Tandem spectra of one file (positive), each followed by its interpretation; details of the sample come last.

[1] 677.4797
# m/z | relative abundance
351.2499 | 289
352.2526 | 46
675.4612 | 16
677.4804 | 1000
Ion C34H70NaO11+, likely [M+Na]+ of C34H70O11; structure open. Another ion of the same compound would help confirm this. Retention time: 9.3 min.

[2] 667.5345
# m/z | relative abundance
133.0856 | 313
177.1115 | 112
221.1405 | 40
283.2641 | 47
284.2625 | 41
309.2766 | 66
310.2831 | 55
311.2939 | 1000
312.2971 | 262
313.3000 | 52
Ion formula C36H75O10+; adduct and structure open. Another ion of the same compound would help confirm this. Retention time: 11.2 min.
Assigned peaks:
  283.2641 = C18H35O2+
  309.2766 = C20H37O2+
  311.2939 = C20H39O2+

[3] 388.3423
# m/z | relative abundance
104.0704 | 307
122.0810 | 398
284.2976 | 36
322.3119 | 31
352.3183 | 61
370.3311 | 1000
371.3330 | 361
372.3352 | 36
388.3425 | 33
Ion C22H46NO4+, likely [M+H]+ of C22H45NO4; structure open. Retention time: 9.5 min.
Assigned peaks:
  104.0704 = C4H10NO2+
  122.0810 = C4H12NO3+
  352.3183 = C22H42NO2+ loss of 2 H2O
  370.3311 = C22H44NO3+ loss of H2O
  388.3425 = C22H46NO4+ (precursor)

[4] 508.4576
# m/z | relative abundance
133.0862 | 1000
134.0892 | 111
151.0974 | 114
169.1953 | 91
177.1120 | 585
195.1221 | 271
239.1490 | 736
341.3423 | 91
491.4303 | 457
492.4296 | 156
Ion C28H62NO6+, likely [M+NH4]+ of C28H58O6; structure open. Retention time: 11.3 min.
Assigned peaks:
  151.0974 = C6H15O4+
  169.1953 = C12H25+
  195.1221 = C8H19O5+
  239.1490 = C10H23O6+
  491.4303 = C28H59O6+ loss of NH3
  492.4296 = C27H58NO6+ loss of CH4
Possible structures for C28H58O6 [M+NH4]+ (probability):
  0.44 2-[2-[2-[2-(2-octadecoxyethoxy)ethoxy]ethoxy]ethoxy]ethanol, CCCCCCCCCCCCCCCCCCOCCOCCOCCOCCOCCO
  0.56 something else

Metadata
Species named by the depositors: Homo sapiens
Acquired on: maXis
Sample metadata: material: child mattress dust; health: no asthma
Study: Mattress Dust
Keywords: asthma
Accession: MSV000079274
